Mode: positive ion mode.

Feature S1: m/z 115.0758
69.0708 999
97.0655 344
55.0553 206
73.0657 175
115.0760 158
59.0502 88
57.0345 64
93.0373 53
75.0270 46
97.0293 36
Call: Ion C6H11O2+, likely [M+H]+ of C6H10O2; structure open. Likely class: Lactones. Retention time: 1034 s.
Peak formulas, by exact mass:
- m/z 115.0760 C6H11O2+ precursor
- m/z 97.0655 C6H9O+ (loss of H2O)
- m/z 73.0657 C4H9O+ (loss of C2H2O)
- m/z 69.0708 C5H9+ (loss of CH2O2)
- m/z 59.0502 C3H7O+ (loss of C3H4O)
- m/z 57.0345 C3H5O+ (loss of C3H6O)
- m/z 55.0553 C4H7+ (loss of C2H4O2)

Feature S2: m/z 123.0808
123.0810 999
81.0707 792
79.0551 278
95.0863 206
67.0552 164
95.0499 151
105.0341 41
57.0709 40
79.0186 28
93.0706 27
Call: Ion formula C8H11O+; adduct and structure open. Retention time: 1031 s.
Peak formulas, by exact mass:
- m/z 123.0810 C8H11O+ precursor
- m/z 95.0863 C7H11+ (loss of CO)
- m/z 95.0499 C6H7O+ (loss of C2H4)
- m/z 81.0707 C6H9+ (loss of C2H2O)
- m/z 79.0551 C6H7+ (loss of C2H4O)
- m/z 67.0552 C5H7+ (loss of C3H4O)
- m/z 57.0709 C4H9+ (loss of C4H2O)

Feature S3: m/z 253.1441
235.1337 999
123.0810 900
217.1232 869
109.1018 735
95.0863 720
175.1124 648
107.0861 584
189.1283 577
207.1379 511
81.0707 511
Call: Ion C14H21O4+, likely [M+H]+ of C14H20O4; structure open. Retention time: 1029 s.
Peak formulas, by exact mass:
- m/z 235.1337 C14H19O3+ (loss of H2O)
- m/z 217.1232 C14H17O2+ (loss of 2 H2O)
- m/z 189.1283 C13H17O+ (loss of CH2O2 + H2O)
- m/z 175.1124 C12H15O+ (loss of C2H6O3)
- m/z 123.0810 C8H11O+
- m/z 109.1018 C8H13+
- m/z 107.0861 C8H11+
- m/z 95.0863 C7H11+
- m/z 81.0707 C6H9+

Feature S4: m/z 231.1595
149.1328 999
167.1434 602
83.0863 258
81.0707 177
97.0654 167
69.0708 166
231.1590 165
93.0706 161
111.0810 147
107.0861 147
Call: Ion C12H23O4+, likely [M+H]+ of C12H22O4; structure open. Likely class: Fatty Acyls. Retention time: 1025 s.
Chance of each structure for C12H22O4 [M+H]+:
- Dodecanedioic acid, O=C(O)CCCCCCCCCCC(=O)O, p=40%
- not listed, p=60%
Peak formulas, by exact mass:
- m/z 231.1590 C12H23O4+ precursor
- m/z 167.1434 C11H19O+ (loss of CH2O2 + H2O)
- m/z 149.1328 C11H17+ (loss of CH6O4)
- m/z 111.0810 C7H11O+
- m/z 107.0861 C8H11+
- m/z 97.0654 C6H9O+
- m/z 93.0706 C7H9+
- m/z 83.0863 C6H11+
- m/z 81.0707 C6H9+
- m/z 69.0708 C5H9+

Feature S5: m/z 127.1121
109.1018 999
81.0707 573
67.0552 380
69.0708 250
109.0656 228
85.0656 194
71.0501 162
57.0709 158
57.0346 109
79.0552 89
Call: Ion formula C8H15O+; adduct and structure open. Retention time: 1029 s.
Peak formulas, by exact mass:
- m/z 109.1018 C8H13+ (loss of H2O)
- m/z 85.0656 C5H9O+ (loss of C3H6)
- m/z 81.0707 C6H9+ (loss of C2H6O)
- m/z 79.0552 C6H7+ (loss of C2H8O)
- m/z 71.0501 C4H7O+ (loss of C4H8)
- m/z 69.0708 C5H9+ (loss of C3H6O)
- m/z 67.0552 C5H7+ (loss of C3H8O)
- m/z 57.0709 C4H9+ (loss of C4H6O)
- m/z 57.0346 C3H5O+ (loss of C5H10)

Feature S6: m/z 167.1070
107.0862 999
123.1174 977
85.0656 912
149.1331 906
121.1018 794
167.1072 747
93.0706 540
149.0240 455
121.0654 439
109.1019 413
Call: Ion formula C10H15O2+; adduct and structure open. Retention time: 1028 s.
Peak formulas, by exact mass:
- m/z 167.1072 C10H15O2+ precursor
- m/z 123.1174 C9H15+ (loss of CO2)
- m/z 121.1018 C9H13+ (loss of CH2O2)
- m/z 121.0654 C8H9O+ (loss of C2H6O)
- m/z 109.1019 C8H13+ (loss of C2H2O2)
- m/z 107.0862 C8H11+ (loss of C2H4O2)
- m/z 93.0706 C7H9+ (loss of C3H6O2)
- m/z 85.0656 C5H9O+ (loss of C5H6O)

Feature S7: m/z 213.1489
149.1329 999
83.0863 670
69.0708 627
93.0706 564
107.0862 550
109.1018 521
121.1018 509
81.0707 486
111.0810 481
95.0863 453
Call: Formula only (level 4): ion C12H21O3+; adduct uncertain. Retention time: 1025 s.
Peak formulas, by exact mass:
- m/z 149.1329 C11H17+ (loss of CH2O2 + H2O)
- m/z 121.1018 C9H13+ (loss of C3H8O3)
- m/z 111.0810 C7H11O+
- m/z 109.1018 C8H13+
- m/z 107.0862 C8H11+
- m/z 95.0863 C7H11+
- m/z 93.0706 C7H9+
- m/z 83.0863 C6H11+
- m/z 81.0707 C6H9+
- m/z 69.0708 C5H9+

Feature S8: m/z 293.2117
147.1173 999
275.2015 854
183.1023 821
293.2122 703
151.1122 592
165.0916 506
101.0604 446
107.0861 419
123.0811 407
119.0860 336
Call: Ion formula C18H29O3+; adduct and structure open. Retention time: 1026 s.
Peak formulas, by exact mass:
- m/z 293.2122 C18H29O3+ precursor
- m/z 275.2015 C18H27O2+ (loss of H2O)
- m/z 183.1023 C10H15O3+
- m/z 165.0916 C10H13O2+
- m/z 151.1122 C10H15O+
- m/z 147.1173 C11H15+
- m/z 123.0811 C8H11O+
- m/z 119.0860 C9H11+
- m/z 107.0861 C8H11+
- m/z 101.0604 C5H9O2+

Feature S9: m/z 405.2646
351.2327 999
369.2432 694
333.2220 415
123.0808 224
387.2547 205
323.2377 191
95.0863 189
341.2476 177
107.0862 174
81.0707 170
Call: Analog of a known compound (CC(CCC(=O)O)C1CCC2C3C(=O)C(O)C4CC(O)CCC4(C)C3CCC12C); mass difference -2.0157, -H2. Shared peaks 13, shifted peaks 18. Ion C24H37O5+, neutral C24H36O5. The link is tentative. Retention time: 1025 s.
Peak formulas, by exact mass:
- m/z 387.2547 C24H35O4+ (loss of H2O)
- m/z 369.2432 C24H33O3+ (loss of 2 H2O)
- m/z 351.2327 C24H31O2+ (loss of 3 H2O)
- m/z 333.2220 C24H29O+ (loss of H8O4)
- m/z 323.2377 C23H31O+ (loss of CH6O4)
- m/z 123.0808 C8H11O+
- m/z 107.0862 C8H11+
- m/z 95.0863 C7H11+
- m/z 81.0707 C6H9+

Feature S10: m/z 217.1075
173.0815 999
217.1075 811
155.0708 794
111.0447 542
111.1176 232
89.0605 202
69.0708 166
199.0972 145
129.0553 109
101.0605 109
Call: Best ion formula, uncertain: C10H17O5+. Retention time: 1034 s.
Peak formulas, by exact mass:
- m/z 217.1075 C10H17O5+ precursor
- m/z 199.0972 C10H15O4+ (loss of H2O)
- m/z 173.0815 C8H13O4+ (loss of C2H4O)
- m/z 155.0708 C8H11O3+ (loss of C2H6O2)
- m/z 129.0553 C6H9O3+ (loss of C4H8O2)
- m/z 111.1176 C8H15+
- m/z 111.0447 C6H7O2+
- m/z 101.0605 C5H9O2+
- m/z 89.0605 C4H9O2+
- m/z 69.0708 C5H9+

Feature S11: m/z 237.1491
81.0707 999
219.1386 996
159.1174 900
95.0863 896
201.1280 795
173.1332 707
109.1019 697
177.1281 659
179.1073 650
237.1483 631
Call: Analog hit: Dihydroartemisinin | CC1CCC2C(C)C(O)OC3OC4(C)CCC1C32OO4 | [M+H-2H2O]+ | delta -12.0000 | -C. 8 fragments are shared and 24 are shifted. That gives C14H21O3+. The scaffold is a hypothesis. Retention time: 1030 s.
Peak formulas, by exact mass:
- m/z 237.1483 C14H21O3+ precursor
- m/z 219.1386 C14H19O2+ (loss of H2O)
- m/z 201.1280 C14H17O+ (loss of 2 H2O)
- m/z 179.1073 C11H15O2+ (loss of C3H6O)
- m/z 177.1281 C12H17O+ (loss of C2H4O2)
- m/z 173.1332 C13H17+ (loss of CH2O2 + H2O)
- m/z 159.1174 C12H15+ (loss of C2H6O3)
- m/z 109.1019 C8H13+
- m/z 95.0863 C7H11+
- m/z 81.0707 C6H9+

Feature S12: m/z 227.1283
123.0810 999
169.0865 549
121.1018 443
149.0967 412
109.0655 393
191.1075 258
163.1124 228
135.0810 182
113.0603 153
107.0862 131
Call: Ion formula C12H19O4+; adduct and structure open. Retention time: 1026 s.
Peak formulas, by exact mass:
- m/z 191.1075 C12H15O2+ (loss of 2 H2O)
- m/z 169.0865 C9H13O3+ (loss of C3H6O)
- m/z 163.1124 C11H15O+ (loss of CH2O2 + H2O)
- m/z 149.0967 C10H13O+ (loss of C2H6O3)
- m/z 135.0810 C9H11O+ (loss of C3H8O3)
- m/z 123.0810 C8H11O+
- m/z 121.1018 C9H13+
- m/z 113.0603 C6H9O2+
- m/z 109.0655 C7H9O+
- m/z 107.0862 C8H11+

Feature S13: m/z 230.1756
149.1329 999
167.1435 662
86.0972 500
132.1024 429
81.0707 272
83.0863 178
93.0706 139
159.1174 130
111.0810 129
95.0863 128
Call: Ion formula C12H24NO3+; adduct and structure open. Retention time: 1023 s.
Peak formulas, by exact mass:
- m/z 167.1435 C11H19O+ (loss of CH5NO2)
- m/z 159.1174 C12H15+ (loss of H9NO3)
- m/z 149.1329 C11H17+ (loss of CH7NO3)
- m/z 132.1024 C6H14NO2+ (loss of C6H10O)
- m/z 111.0810 C7H11O+
- m/z 95.0863 C7H11+
- m/z 93.0706 C7H9+
- m/z 86.0972 C5H12N+
- m/z 83.0863 C6H11+
- m/z 81.0707 C6H9+

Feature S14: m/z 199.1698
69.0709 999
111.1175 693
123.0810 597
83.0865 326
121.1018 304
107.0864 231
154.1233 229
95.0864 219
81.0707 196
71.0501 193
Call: Ion C12H23O2+, likely [M+H]+ of C12H22O2; structure open. Retention time: 1027 s.
Peak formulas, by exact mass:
- m/z 121.1018 C9H13+ (loss of C3H10O2)
- m/z 111.1175 C8H15+ (loss of C4H8O2)
- m/z 107.0864 C8H11+ (loss of C4H12O2)
- m/z 95.0864 C7H11+
- m/z 83.0865 C6H11+
- m/z 81.0707 C6H9+
- m/z 71.0501 C4H7O+
- m/z 69.0709 C5H9+

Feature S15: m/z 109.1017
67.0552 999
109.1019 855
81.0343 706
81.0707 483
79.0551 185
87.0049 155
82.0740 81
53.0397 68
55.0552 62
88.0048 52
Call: Ion formula C8H13+; adduct and structure open. Retention time: 1030 s.
Peak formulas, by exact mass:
- m/z 109.1019 C8H13+ precursor
- m/z 81.0707 C6H9+ (loss of C2H4)
- m/z 79.0551 C6H7+ (loss of C2H6)
- m/z 67.0552 C5H7+ (loss of C3H6)
- m/z 55.0552 C4H7+ (loss of C4H6)
- m/z 53.0397 C4H5+ (loss of C4H8)

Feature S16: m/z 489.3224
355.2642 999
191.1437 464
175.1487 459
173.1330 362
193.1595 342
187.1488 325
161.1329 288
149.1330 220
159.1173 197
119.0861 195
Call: The ion is best explained as C29H45O6+. Retention time: 1023 s.
Peak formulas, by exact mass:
- m/z 355.2642 C24H35O2+
- m/z 193.1595 C13H21O+
- m/z 191.1437 C13H19O+
- m/z 187.1488 C14H19+
- m/z 175.1487 C13H19+
- m/z 173.1330 C13H17+
- m/z 161.1329 C12H17+
- m/z 159.1173 C12H15+
- m/z 149.1330 C11H17+
- m/z 119.0861 C9H11+

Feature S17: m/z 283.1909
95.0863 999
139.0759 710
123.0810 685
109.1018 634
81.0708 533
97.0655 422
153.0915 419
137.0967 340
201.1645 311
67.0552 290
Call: Ion C16H27O4+, likely [M+H]+ of C16H26O4; structure open. Retention time: 1024 s.
Peak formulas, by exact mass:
- m/z 201.1645 C15H21+ (loss of CH6O4)
- m/z 153.0915 C9H13O2+
- m/z 139.0759 C8H11O2+
- m/z 137.0967 C9H13O+
- m/z 123.0810 C8H11O+
- m/z 109.1018 C8H13+
- m/z 97.0655 C6H9O+
- m/z 95.0863 C7H11+
- m/z 81.0708 C6H9+
- m/z 67.0552 C5H7+

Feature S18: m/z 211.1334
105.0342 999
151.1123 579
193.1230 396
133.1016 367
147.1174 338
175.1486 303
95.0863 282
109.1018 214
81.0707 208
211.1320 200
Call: Ion C12H19O3+, likely [M+H]+ of C12H18O3; structure open. Retention time: 1027 s.
Peak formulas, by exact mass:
- m/z 211.1320 C12H19O3+ precursor
- m/z 193.1230 C12H17O2+ (loss of H2O)
- m/z 151.1123 C10H15O+ (loss of C2H4O2)
- m/z 147.1174 C11H15+ (loss of CH2O2 + H2O)
- m/z 133.1016 C10H13+ (loss of C2H6O3)
- m/z 109.1018 C8H13+
- m/z 105.0342 C7H5O+
- m/z 95.0863 C7H11+
- m/z 81.0707 C6H9+

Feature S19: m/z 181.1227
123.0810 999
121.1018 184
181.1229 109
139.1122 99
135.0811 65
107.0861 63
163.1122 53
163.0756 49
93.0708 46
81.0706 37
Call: Ion formula C11H17O2+; adduct and structure open. Retention time: 1029 s.
Peak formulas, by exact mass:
- m/z 181.1229 C11H17O2+ precursor
- m/z 163.1122 C11H15O+ (loss of H2O)
- m/z 139.1122 C9H15O+ (loss of C2H2O)
- m/z 135.0811 C9H11O+ (loss of C2H6O)
- m/z 123.0810 C8H11O+ (loss of C3H6O)
- m/z 121.1018 C9H13+ (loss of C2H4O2)
- m/z 107.0861 C8H11+ (loss of C3H6O2)
- m/z 93.0708 C7H9+ (loss of C4H8O2)

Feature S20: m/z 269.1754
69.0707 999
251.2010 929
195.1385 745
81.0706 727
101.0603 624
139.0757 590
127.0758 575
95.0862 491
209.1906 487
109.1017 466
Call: Ion formula C15H25O4+; adduct and structure open. Retention time: 1033 s.
Peak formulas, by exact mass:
- m/z 195.1385 C12H19O2+ (loss of C3H6O2)
- m/z 139.0757 C8H11O2+
- m/z 127.0758 C7H11O2+
- m/z 109.1017 C8H13+
- m/z 101.0603 C5H9O2+
- m/z 95.0862 C7H11+
- m/z 81.0706 C6H9+
- m/z 69.0707 C5H9+

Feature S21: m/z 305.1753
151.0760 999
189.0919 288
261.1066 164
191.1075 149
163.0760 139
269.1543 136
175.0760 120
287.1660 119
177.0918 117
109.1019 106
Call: Ion formula C18H25O4+; adduct and structure open. Retention time: 1027 s.
Peak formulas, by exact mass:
- m/z 287.1660 C18H23O3+ (loss of H2O)
- m/z 269.1543 C18H21O2+ (loss of 2 H2O)
- m/z 191.1075 C12H15O2+
- m/z 189.0919 C12H13O2+
- m/z 177.0918 C11H13O2+
- m/z 175.0760 C11H11O2+
- m/z 163.0760 C10H11O2+
- m/z 151.0760 C9H11O2+
- m/z 109.1019 C8H13+

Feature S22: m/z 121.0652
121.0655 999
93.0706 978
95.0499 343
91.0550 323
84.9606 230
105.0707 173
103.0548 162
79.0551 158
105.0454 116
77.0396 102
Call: Ion formula C8H9O+; adduct and structure open. Retention time: 1023 s.
Peak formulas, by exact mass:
- m/z 121.0655 C8H9O+ precursor
- m/z 103.0548 C8H7+ (loss of H2O)
- m/z 95.0499 C6H7O+ (loss of C2H2)
- m/z 93.0706 C7H9+ (loss of CO)
- m/z 91.0550 C7H7+ (loss of CH2O)
- m/z 79.0551 C6H7+ (loss of C2H2O)
- m/z 77.0396 C6H5+ (loss of C2H4O)

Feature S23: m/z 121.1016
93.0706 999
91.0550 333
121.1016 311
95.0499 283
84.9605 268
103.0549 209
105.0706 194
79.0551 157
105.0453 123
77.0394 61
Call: Ion formula C9H13+; adduct and structure open. Retention time: 1027 s.
Chance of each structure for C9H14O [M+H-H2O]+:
- 2-methylocta-3,5,7-trien-2-ol, C=CC=CC=CC(C)(C)O, p=13%
- nona-3,5,7-trien-2-ol, CC=CC=CC=CC(C)O, p=9%
- 2,6-dimethylhept-5-en-3-yn-2-ol, CC(C)=CC#CC(C)(C)O, p=4%
- not listed, p=74%
Peak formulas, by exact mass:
- m/z 121.1016 C9H13+ precursor
- m/z 105.0706 C8H9+ (loss of CH4)
- m/z 93.0706 C7H9+ (loss of C2H4)
- m/z 91.0550 C7H7+ (loss of C2H6)
- m/z 79.0551 C6H7+ (loss of C3H6)
- m/z 77.0394 C6H5+ (loss of C3H8)

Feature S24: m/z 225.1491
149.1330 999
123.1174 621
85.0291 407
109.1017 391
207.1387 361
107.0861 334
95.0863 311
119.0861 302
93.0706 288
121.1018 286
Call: Ion C13H21O3+, likely [M+H]+ of C13H20O3; structure open. Retention time: 1028 s.
Peak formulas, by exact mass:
- m/z 207.1387 C13H19O2+ (loss of H2O)
- m/z 149.1330 C11H17+ (loss of C2H4O3)
- m/z 123.1174 C9H15+
- m/z 121.1018 C9H13+
- m/z 119.0861 C9H11+
- m/z 109.1017 C8H13+
- m/z 107.0861 C8H11+
- m/z 95.0863 C7H11+
- m/z 93.0706 C7H9+
- m/z 85.0291 C4H5O2+

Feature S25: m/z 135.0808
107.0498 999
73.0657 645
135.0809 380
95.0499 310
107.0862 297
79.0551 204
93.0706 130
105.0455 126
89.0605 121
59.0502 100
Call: Ion formula C9H11O+; adduct and structure open. Retention time: 1030 s.
Peak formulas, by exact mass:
- m/z 135.0809 C9H11O+ precursor
- m/z 107.0862 C8H11+ (loss of CO)
- m/z 107.0498 C7H7O+ (loss of C2H4)
- m/z 95.0499 C6H7O+ (loss of C3H4)
- m/z 93.0706 C7H9+ (loss of C2H2O)
- m/z 79.0551 C6H7+ (loss of C3H4O)
- m/z 59.0502 C3H7O+ (loss of C6H4)

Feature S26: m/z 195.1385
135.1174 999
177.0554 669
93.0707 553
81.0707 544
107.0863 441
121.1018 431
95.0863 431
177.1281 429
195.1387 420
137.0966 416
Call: Ion formula C12H19O2+; adduct and structure open. Retention time: 1026 s.
Peak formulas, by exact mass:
- m/z 195.1387 C12H19O2+ precursor
- m/z 177.1281 C12H17O+ (loss of H2O)
- m/z 137.0966 C9H13O+ (loss of C3H6O)
- m/z 135.1174 C10H15+ (loss of C2H4O2)
- m/z 121.1018 C9H13+ (loss of C3H6O2)
- m/z 107.0863 C8H11+ (loss of C4H8O2)
- m/z 95.0863 C7H11+
- m/z 93.0707 C7H9+
- m/z 81.0707 C6H9+

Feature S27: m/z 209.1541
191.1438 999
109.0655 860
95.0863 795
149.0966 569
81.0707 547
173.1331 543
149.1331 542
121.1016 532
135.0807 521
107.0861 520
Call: Ion formula C13H21O2+; adduct and structure open. Retention time: 1028 s.
Peak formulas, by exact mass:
- m/z 191.1438 C13H19O+ (loss of H2O)
- m/z 173.1331 C13H17+ (loss of 2 H2O)
- m/z 149.1331 C11H17+ (loss of C2H4O2)
- m/z 149.0966 C10H13O+ (loss of C3H8O)
- m/z 135.0807 C9H11O+ (loss of C4H10O)
- m/z 121.1016 C9H13+ (loss of C4H8O2)
- m/z 109.0655 C7H9O+
- m/z 107.0861 C8H11+
- m/z 95.0863 C7H11+
- m/z 81.0707 C6H9+

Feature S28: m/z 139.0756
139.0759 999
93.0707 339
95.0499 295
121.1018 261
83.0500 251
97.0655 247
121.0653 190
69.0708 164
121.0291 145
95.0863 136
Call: Ion C8H11O2+, likely [M+H]+ of C8H10O2; structure open. Retention time: 1026 s.
Peak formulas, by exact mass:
- m/z 139.0759 C8H11O2+ precursor
- m/z 121.0653 C8H9O+ (loss of H2O)
- m/z 97.0655 C6H9O+ (loss of C2H2O)
- m/z 95.0863 C7H11+ (loss of CO2)
- m/z 95.0499 C6H7O+ (loss of C2H4O)
- m/z 93.0707 C7H9+ (loss of CH2O2)
- m/z 83.0500 C5H7O+ (loss of C3H4O)
- m/z 69.0708 C5H9+ (loss of C3H2O2)

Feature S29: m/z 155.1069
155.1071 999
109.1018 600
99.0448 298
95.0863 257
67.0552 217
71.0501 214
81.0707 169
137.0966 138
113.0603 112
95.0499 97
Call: Ion C9H15O2+, likely [M+H]+ of C9H14O2; structure open. Retention time: 1026 s.
Chance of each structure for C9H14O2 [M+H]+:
- 5-pent-1-enyloxolan-2-one, CCCC=CC1CCC(=O)O1, p=21%
- not listed, p=79%
Peak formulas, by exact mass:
- m/z 155.1071 C9H15O2+ precursor
- m/z 137.0966 C9H13O+ (loss of H2O)
- m/z 113.0603 C6H9O2+ (loss of C3H6)
- m/z 109.1018 C8H13+ (loss of CH2O2)
- m/z 99.0448 C5H7O2+ (loss of C4H8)
- m/z 95.0863 C7H11+ (loss of C2H4O2)
- m/z 95.0499 C6H7O+ (loss of C3H8O)
- m/z 81.0707 C6H9+ (loss of C3H6O2)
- m/z 71.0501 C4H7O+ (loss of C5H8O)
- m/z 67.0552 C5H7+ (loss of C4H8O2)

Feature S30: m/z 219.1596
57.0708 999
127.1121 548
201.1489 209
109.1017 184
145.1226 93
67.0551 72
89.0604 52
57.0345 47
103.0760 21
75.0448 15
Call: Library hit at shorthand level: MG 8:0 | C11H22O4 | [M+H]+. Branching and the place of the chain on the backbone are not determined. Retention time: 1031 s.
Peak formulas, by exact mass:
- m/z 201.1489 C11H21O3+ (loss of H2O)
- m/z 145.1226 C8H17O2+ (loss of C3H6O2)
- m/z 127.1121 C8H15O+ (loss of C3H8O3)
- m/z 109.1017 C8H13+
- m/z 103.0760 C5H11O2+
- m/z 89.0604 C4H9O2+
- m/z 75.0448 C3H7O2+
- m/z 67.0551 C5H7+
- m/z 57.0708 C4H9+
- m/z 57.0345 C3H5O+

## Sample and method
Organism or sample type: Mus musculus
Acquired on: Q-Exactive
Study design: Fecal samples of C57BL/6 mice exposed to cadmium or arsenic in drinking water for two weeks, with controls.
Run details: material: feces; strain: C57BL/6; time: 2 weeks exposure; method: nanoLC Q-Exactive positive DDA; medium: drinking water
Data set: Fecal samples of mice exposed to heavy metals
